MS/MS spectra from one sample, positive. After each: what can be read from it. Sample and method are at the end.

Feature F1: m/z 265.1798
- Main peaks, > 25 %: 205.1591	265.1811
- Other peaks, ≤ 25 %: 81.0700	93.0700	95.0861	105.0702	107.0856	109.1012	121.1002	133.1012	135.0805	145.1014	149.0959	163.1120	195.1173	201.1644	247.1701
Ion formula C16H25O3+; adduct and structure open. Estimated probability 1.00. Retention 254 s.
Assigned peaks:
81.0700 = C6H9+
93.0700 = C7H9+
95.0861 = C7H11+
105.0702 = C8H9+
107.0856 = C8H11+
109.1012 = C8H13+
133.1012 = C10H13+
135.0805 = C9H11O+
145.1014 = C11H13+
149.0959 = C10H13O+
163.1120 = C11H15O+
195.1173 = C15H15+ (CH10O3 lost)
201.1644 = C15H21+ (CH2O2 + H2O lost)
205.1591 = C14H21O+ (C2H4O2 lost)
247.1701 = C16H23O2+ (H2O lost)
265.1811 = precursor

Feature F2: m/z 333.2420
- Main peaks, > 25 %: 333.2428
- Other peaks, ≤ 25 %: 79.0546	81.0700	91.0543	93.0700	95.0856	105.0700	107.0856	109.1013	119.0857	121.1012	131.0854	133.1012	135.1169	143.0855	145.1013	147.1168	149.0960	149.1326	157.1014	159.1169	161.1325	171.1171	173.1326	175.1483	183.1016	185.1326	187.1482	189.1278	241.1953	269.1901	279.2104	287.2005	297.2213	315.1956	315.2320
Ion formula C21H33O3+; adduct and structure open. Estimated probability 1.00. Retention 255 s.
Assigned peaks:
79.0546 = C6H7+
81.0700 = C6H9+
91.0543 = C7H7+
93.0700 = C7H9+
95.0856 = C7H11+
105.0700 = C8H9+
107.0856 = C8H11+
109.1013 = C8H13+
119.0857 = C9H11+
121.1012 = C9H13+
131.0854 = C10H11+
133.1012 = C10H13+
135.1169 = C10H15+
143.0855 = C11H11+
145.1013 = C11H13+
147.1168 = C11H15+
149.0960 = C10H13O+
149.1326 = C11H17+
157.1014 = C12H13+
159.1169 = C12H15+
161.1325 = C12H17+
171.1171 = C13H15+
173.1326 = C13H17+
175.1483 = C13H19+
183.1016 = C10H15O3+
185.1326 = C14H17+
187.1482 = C14H19+
189.1278 = C13H17O+
241.1953 = C18H25+ (C3H8O3 lost)
269.1901 = C19H25O+ (C2H8O2 lost)
279.2104 = C21H27+ (3 H2O lost)
287.2005 = C19H27O2+ (C2H6O lost)
297.2213 = C21H29O+ (2 H2O lost)
315.2320 = C21H31O2+ (H2O lost)
333.2428 = precursor

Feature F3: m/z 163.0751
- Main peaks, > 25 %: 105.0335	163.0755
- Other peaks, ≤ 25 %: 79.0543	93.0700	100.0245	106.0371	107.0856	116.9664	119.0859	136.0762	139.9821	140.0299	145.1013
Ion formula C10H11O2+; adduct and structure open. Estimated probability 0.94. Retention 255 s.
Assigned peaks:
79.0543 = C6H7+ (C4H4O2 lost)
93.0700 = C7H9+ (C3H2O2 lost)
105.0335 = C7H5O+ (C3H6O lost)
107.0856 = C8H11+ (C2O2 lost)
119.0859 = C9H11+ (CO2 lost)
163.0755 = precursor

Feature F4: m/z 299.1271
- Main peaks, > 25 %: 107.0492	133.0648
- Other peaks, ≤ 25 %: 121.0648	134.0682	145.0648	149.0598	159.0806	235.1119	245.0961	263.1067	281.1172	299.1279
[M+H]+, C18H18O4, O=C1OCC(Cc2cccc(O)c2)C1Cc1cccc(O)c1, Enterolactone [level 2] A positional isomer or stereoisomer could give the same spectrum. Retention 256 s.
Assigned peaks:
107.0492 = C7H7O+ (*Cc1cccc(O)c1)
121.0648 = C8H9O+
133.0648 = C9H9O+
145.0648 = C10H9O+
149.0598 = C9H9O2+
159.0806 = C11H11O+
235.1119 = C17H15O+ (CH2O2 + H2O lost)
245.0961 = C18H13O+ (3 H2O lost)
263.1067 = C18H15O2+ (2 H2O lost)
281.1172 = C18H17O3+ (H2O lost)
299.1279 = precursor

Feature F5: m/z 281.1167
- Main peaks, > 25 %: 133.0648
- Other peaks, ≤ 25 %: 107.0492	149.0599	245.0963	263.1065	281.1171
Ion formula C18H17O3+; adduct and structure open. Estimated probability 0.98. Retention 256 s.
Ranked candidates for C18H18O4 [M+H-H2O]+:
Enterolactone, O=C1OCC(Cc2cccc(O)c2)C1Cc1cccc(O)c1 30%
other 70%
Assigned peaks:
107.0492 = C7H7O+
133.0648 = C9H9O+
149.0599 = C9H9O2+
245.0963 = C18H13O+ (2 H2O lost)
263.1065 = C18H15O2+ (H2O lost)
281.1171 = precursor

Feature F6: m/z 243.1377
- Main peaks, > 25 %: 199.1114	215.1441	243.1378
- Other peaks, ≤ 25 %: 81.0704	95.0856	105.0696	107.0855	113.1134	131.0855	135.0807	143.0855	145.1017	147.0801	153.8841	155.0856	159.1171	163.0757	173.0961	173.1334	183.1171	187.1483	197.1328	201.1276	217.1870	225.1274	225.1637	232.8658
Ion formula C16H19O2+; adduct and structure open. Estimated probability 1.00. Retention 257 s.
Assigned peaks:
81.0704 = C6H9+
95.0856 = C7H11+
105.0696 = C8H9+
107.0855 = C8H11+
131.0855 = C10H11+
135.0807 = C9H11O+
143.0855 = C11H11+
145.1017 = C11H13+ (C5H6O2 lost)
147.0801 = C10H11O+ (C6H8O lost)
155.0856 = C12H11+ (C4H8O2 lost)
159.1171 = C12H15+ (C4H4O2 lost)
163.0757 = C10H11O2+ (C6H8 lost)
173.0961 = C12H13O+ (C4H6O lost)
173.1334 = C13H17+ (C3H2O2 lost)
183.1171 = C14H15+ (C2H4O2 lost)
187.1483 = C14H19+ (C2O2 lost)
197.1328 = C15H17+ (CH2O2 lost)
199.1114 = C14H15O+ (C2H4O lost)
201.1276 = C14H17O+ (C2H2O lost)
215.1441 = C15H19O+ (CO lost)
225.1274 = C16H17O+ (H2O lost)
243.1378 = precursor

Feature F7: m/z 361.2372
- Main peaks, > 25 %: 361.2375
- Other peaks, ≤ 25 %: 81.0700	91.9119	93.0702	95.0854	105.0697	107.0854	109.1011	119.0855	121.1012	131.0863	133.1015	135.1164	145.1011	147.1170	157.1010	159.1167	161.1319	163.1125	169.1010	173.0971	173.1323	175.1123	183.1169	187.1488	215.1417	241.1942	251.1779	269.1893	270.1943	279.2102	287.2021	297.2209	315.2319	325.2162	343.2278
Ion formula C22H33O4+; adduct and structure open. Estimated probability 1.00. Retention 258 s.
Assigned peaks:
81.0700 = C6H9+
93.0702 = C7H9+
95.0854 = C7H11+
105.0697 = C8H9+
107.0854 = C8H11+
109.1011 = C8H13+
119.0855 = C9H11+
121.1012 = C9H13+
131.0863 = C10H11+
133.1015 = C10H13+
135.1164 = C10H15+
145.1011 = C11H13+
147.1170 = C11H15+
157.1010 = C12H13+
159.1167 = C12H15+
161.1319 = C12H17+
163.1125 = C11H15O+
169.1010 = C13H13+
173.0971 = C12H13O+
173.1323 = C13H17+
175.1123 = C12H15O+
183.1169 = C14H15+
187.1488 = C14H19+
241.1942 = C18H25+
269.1893 = C19H25O+ (C3H8O3 lost)
279.2102 = C21H27+ (CH6O4 lost)
297.2209 = C21H29O+ (CH2O2 + H2O lost)
315.2319 = C21H31O2+ (CH2O2 lost)
325.2162 = C22H29O2+ (2 H2O lost)
343.2278 = C22H31O3+ (H2O lost)
361.2375 = precursor

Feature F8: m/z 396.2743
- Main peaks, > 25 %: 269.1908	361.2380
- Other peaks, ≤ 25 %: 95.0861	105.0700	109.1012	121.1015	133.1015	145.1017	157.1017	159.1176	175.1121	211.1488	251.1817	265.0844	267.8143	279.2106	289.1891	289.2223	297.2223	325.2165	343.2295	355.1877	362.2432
Likely formula C22H34O5 ([M+NH4]+, ion C22H38NO5+). Class: Steroids and steroid derivatives. Estimated probability 0.96. Retention 258 s.
Assigned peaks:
95.0861 = C7H11+
105.0700 = C8H9+
109.1012 = C8H13+
121.1015 = C9H13+
133.1015 = C10H13+
145.1017 = C11H13+
157.1017 = C12H13+
159.1176 = C12H15+
175.1121 = C12H15O+
211.1488 = C16H19+
269.1908 = C19H25O+
279.2106 = C21H27+
297.2223 = C21H29O+ (CH9NO4 lost)
325.2165 = C22H29O2+ (H9NO3 lost)
361.2380 = C22H33O4+ (H2O + NH3 lost)

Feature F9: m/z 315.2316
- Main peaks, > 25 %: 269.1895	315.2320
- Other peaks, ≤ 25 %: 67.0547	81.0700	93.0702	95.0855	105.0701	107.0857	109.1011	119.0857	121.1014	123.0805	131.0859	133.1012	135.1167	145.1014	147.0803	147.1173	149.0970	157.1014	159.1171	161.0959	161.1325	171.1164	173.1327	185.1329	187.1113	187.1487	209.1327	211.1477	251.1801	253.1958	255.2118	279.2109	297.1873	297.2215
Ion formula C21H31O2+; adduct and structure open. Estimated probability 1.00. Retention 260 s.
Assigned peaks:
67.0547 = C5H7+
81.0700 = C6H9+
93.0702 = C7H9+
95.0855 = C7H11+
105.0701 = C8H9+
107.0857 = C8H11+
109.1011 = C8H13+
119.0857 = C9H11+
121.1014 = C9H13+
123.0805 = C8H11O+
131.0859 = C10H11+
133.1012 = C10H13+
135.1167 = C10H15+
145.1014 = C11H13+
147.0803 = C10H11O+
147.1173 = C11H15+
149.0970 = C10H13O+
157.1014 = C12H13+
159.1171 = C12H15+
161.0959 = C11H13O+
161.1325 = C12H17+
171.1164 = C13H15+
173.1327 = C13H17+
185.1329 = C14H17+
187.1113 = C13H15O+
187.1487 = C14H19+
211.1477 = C16H19+
251.1801 = C19H23+ (C2H8O2 lost)
253.1958 = C19H25+ (C2H6O2 lost)
255.2118 = C19H27+ (C2H4O2 lost)
269.1895 = C19H25O+ (C2H6O lost)
279.2109 = C21H27+ (2 H2O lost)
297.2215 = C21H29O+ (H2O lost)
315.2320 = precursor

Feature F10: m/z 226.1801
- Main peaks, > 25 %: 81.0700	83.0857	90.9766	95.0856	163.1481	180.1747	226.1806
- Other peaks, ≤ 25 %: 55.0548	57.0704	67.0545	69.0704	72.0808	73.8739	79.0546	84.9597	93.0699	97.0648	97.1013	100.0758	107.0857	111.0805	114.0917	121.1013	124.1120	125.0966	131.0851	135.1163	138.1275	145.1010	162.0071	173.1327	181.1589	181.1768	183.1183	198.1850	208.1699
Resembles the [M+H-H2O]+ spectrum of FA 13:1;O2 (m/z 227.1642); the precursor differs by +HN -O. That gives C13H24NO2+. The link is tentative. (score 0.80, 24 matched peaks). Retention 260 s.
Assigned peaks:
55.0548 = C4H7+
57.0704 = C4H9+
67.0545 = C5H7+
69.0704 = C5H9+
72.0808 = C4H10N+
79.0546 = C6H7+
81.0700 = C6H9+
83.0857 = C6H11+
93.0699 = C7H9+
95.0856 = C7H11+
97.0648 = C6H9O+
97.1013 = C7H13+
100.0758 = C5H10NO+
107.0857 = C8H11+
111.0805 = C7H11O+
114.0917 = C6H12NO+
121.1013 = C9H13+
124.1120 = C8H14N+
125.0966 = C8H13O+
135.1163 = C10H15+ (C3H9NO2 lost)
138.1275 = C9H16N+ (C4H8O2 lost)
163.1481 = C12H19+ (CH5NO2 lost)
180.1747 = C12H22N+ (CH2O2 lost)
181.1589 = C12H21O+ (CH3NO lost)
226.1806 = precursor

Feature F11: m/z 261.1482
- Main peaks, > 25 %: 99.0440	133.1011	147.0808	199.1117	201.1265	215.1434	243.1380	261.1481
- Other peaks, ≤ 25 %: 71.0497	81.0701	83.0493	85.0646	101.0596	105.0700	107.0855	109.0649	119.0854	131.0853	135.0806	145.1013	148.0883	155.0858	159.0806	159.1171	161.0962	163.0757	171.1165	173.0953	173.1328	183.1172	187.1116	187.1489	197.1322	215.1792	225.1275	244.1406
Ion formula C16H21O3+; adduct and structure open. Estimated probability 1.00. Retention 263 s.
Assigned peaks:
71.0497 = C4H7O+
81.0701 = C6H9+
83.0493 = C5H7O+
85.0646 = C5H9O+
99.0440 = C5H7O2+
101.0596 = C5H9O2+
105.0700 = C8H9+
107.0855 = C8H11+
109.0649 = C7H9O+
119.0854 = C9H11+
131.0853 = C10H11+
133.1011 = C10H13+
135.0806 = C9H11O+
145.1013 = C11H13+
147.0808 = C10H11O+
155.0858 = C12H11+
159.0806 = C11H11O+
159.1171 = C12H15+
161.0962 = C11H13O+
163.0757 = C10H11O2+ (C6H10O lost)
171.1165 = C13H15+ (C3H6O3 lost)
173.0953 = C12H13O+ (C4H8O2 lost)
173.1328 = C13H17+ (C3H4O3 lost)
183.1172 = C14H15+ (C2H6O3 lost)
187.1116 = C13H15O+ (C3H6O2 lost)
187.1489 = C14H19+ (C2H2O3 lost)
197.1322 = C15H17+ (CH2O2 + H2O lost)
199.1117 = C14H15O+ (C2H6O2 lost)
215.1434 = C15H19O+ (CH2O2 lost)
225.1275 = C16H17O+ (2 H2O lost)
243.1380 = C16H19O2+ (H2O lost)
261.1481 = precursor

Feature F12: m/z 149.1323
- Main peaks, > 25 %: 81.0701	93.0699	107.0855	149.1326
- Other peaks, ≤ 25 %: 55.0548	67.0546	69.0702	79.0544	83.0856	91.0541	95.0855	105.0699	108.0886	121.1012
Ion formula C11H17+; adduct and structure open. Estimated probability 1.00. Retention 264 s.
Assigned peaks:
55.0548 = C4H7+ (C7H10 lost)
67.0546 = C5H7+ (C6H10 lost)
69.0702 = C5H9+ (C6H8 lost)
79.0544 = C6H7+ (C5H10 lost)
81.0701 = C6H9+ (C5H8 lost)
83.0856 = C6H11+ (C5H6 lost)
91.0541 = C7H7+ (C4H10 lost)
93.0699 = C7H9+ (C4H8 lost)
95.0855 = C7H11+ (C4H6 lost)
105.0699 = C8H9+ (C3H8 lost)
107.0855 = C8H11+ (C3H6 lost)
121.1012 = C9H13+ (C2H4 lost)
149.1326 = precursor

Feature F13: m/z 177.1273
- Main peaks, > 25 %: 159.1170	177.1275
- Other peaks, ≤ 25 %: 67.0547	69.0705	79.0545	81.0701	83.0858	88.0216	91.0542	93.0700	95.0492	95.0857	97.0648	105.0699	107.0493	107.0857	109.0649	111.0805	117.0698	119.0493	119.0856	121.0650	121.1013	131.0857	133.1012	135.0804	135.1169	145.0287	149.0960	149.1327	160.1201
Ion formula C12H17O+; adduct and structure open. Estimated probability 1.00. Retention 264 s.
Assigned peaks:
67.0547 = C5H7+
69.0705 = C5H9+
79.0545 = C6H7+ (C6H10O lost)
81.0701 = C6H9+ (C6H8O lost)
83.0858 = C6H11+ (C6H6O lost)
91.0542 = C7H7+ (C5H10O lost)
93.0700 = C7H9+ (C5H8O lost)
95.0492 = C6H7O+ (C6H10 lost)
95.0857 = C7H11+ (C5H6O lost)
97.0648 = C6H9O+ (C6H8 lost)
105.0699 = C8H9+ (C4H8O lost)
107.0493 = C7H7O+ (C5H10 lost)
107.0857 = C8H11+ (C4H6O lost)
109.0649 = C7H9O+ (C5H8 lost)
111.0805 = C7H11O+ (C5H6 lost)
117.0698 = C9H9+ (C3H8O lost)
119.0493 = C8H7O+ (C4H10 lost)
119.0856 = C9H11+ (C3H6O lost)
121.0650 = C8H9O+ (C4H8 lost)
121.1013 = C9H13+ (C3H4O lost)
131.0857 = C10H11+ (C2H6O lost)
133.1012 = C10H13+ (C2H4O lost)
135.0804 = C9H11O+ (C3H6 lost)
135.1169 = C10H15+ (C2H2O lost)
149.0960 = C10H13O+ (C2H4 lost)
149.1327 = C11H17+ (CO lost)
159.1170 = C12H15+ (H2O lost)
177.1275 = precursor

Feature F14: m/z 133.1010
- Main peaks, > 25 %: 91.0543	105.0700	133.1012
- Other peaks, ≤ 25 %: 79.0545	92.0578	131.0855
Ion formula C10H13+; adduct and structure open. Estimated probability 1.00. Retention 265 s.
Assigned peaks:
79.0545 = C6H7+ (C4H6 lost)
91.0543 = C7H7+ (C3H6 lost)
105.0700 = C8H9+ (C2H4 lost)
133.1012 = precursor

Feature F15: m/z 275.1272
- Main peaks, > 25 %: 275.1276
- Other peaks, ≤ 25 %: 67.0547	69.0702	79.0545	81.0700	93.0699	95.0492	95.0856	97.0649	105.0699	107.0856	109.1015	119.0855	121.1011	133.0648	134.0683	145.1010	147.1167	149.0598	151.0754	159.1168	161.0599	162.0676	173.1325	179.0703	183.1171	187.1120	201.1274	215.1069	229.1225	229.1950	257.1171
Ion formula C16H19O4+; adduct and structure open. Estimated probability 1.00. Retention 265 s.
Assigned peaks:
67.0547 = C5H7+
69.0702 = C5H9+
79.0545 = C6H7+
81.0700 = C6H9+
93.0699 = C7H9+
95.0492 = C6H7O+
95.0856 = C7H11+
97.0649 = C6H9O+
105.0699 = C8H9+
107.0856 = C8H11+
109.1015 = C8H13+
119.0855 = C9H11+
121.1011 = C9H13+
133.0648 = C9H9O+
145.1010 = C11H13+
147.1167 = C11H15+
149.0598 = C9H9O2+
151.0754 = C9H11O2+
159.1168 = C12H15+
161.0599 = C10H9O2+
162.0676 = C10H10O2+•
173.1325 = C13H17+
179.0703 = C10H11O3+ (C6H8O lost)
183.1171 = C14H15+ (C2H4O4 lost)
187.1120 = C13H15O+ (C3H4O3 lost)
201.1274 = C14H17O+ (C2H2O3 lost)
215.1069 = C14H15O2+ (C2H4O2 lost)
229.1225 = C15H17O2+ (CH2O2 lost)
257.1171 = C16H17O3+ (H2O lost)
275.1276 = precursor

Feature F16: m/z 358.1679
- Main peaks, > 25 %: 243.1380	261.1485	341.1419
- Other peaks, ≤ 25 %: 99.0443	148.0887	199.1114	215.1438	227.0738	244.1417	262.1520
Ion formula C17H28NO5S+; adduct and structure open. Estimated probability 0.97. Retention 265 s.
Assigned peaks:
99.0443 = C5H7O2+
199.1114 = C14H15O+
215.1438 = C15H19O+
227.0738 = C11H15O3S+
243.1380 = C16H19O2+
261.1485 = C16H21O3+ (CH7NO2S lost)
341.1419 = C17H25O5S+ (NH3 lost)

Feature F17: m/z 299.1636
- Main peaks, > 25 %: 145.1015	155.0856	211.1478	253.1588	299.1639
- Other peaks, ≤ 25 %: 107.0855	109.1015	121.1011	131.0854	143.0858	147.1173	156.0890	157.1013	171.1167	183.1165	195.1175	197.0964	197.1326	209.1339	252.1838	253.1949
Ion formula C19H23O3+; adduct and structure open. Estimated probability 1.00. Retention 266 s.
Assigned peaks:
107.0855 = C8H11+
109.1015 = C8H13+
121.1011 = C9H13+
131.0854 = C10H11+
143.0858 = C11H11+
145.1015 = C11H13+
147.1173 = C11H15+
155.0856 = C12H11+
157.1013 = C12H13+
171.1167 = C13H15+
183.1165 = C14H15+
195.1175 = C15H15+
197.0964 = C14H13O+
197.1326 = C15H17+
211.1478 = C16H19+ (C3H4O3 lost)
253.1588 = C18H21O+ (CH2O2 lost)
299.1639 = precursor

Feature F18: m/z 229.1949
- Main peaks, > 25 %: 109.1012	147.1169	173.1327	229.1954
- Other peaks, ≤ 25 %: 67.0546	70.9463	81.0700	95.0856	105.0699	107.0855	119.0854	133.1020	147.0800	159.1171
Tentative composition C17H25+. Estimated probability 0.74. Retention 266 s.
Assigned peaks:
67.0546 = C5H7+
81.0700 = C6H9+
95.0856 = C7H11+
105.0699 = C8H9+
107.0855 = C8H11+
109.1012 = C8H13+
119.0854 = C9H11+
133.1020 = C10H13+ (C7H12 lost)
147.1169 = C11H15+ (C6H10 lost)
159.1171 = C12H15+ (C5H10 lost)
173.1327 = C13H17+ (C4H8 lost)
229.1954 = precursor

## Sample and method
Organism: Rattus norvegicus
Instrument: Q Exactive
Preparation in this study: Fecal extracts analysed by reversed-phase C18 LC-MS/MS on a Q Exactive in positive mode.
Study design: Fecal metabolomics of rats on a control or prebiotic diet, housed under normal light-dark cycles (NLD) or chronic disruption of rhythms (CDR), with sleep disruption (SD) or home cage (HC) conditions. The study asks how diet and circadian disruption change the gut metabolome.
Sample: material: feces; treatment: prebiotic diet; setting: normal light-dark cycle
Study: ONR Primary - Rat - fecal
Accession: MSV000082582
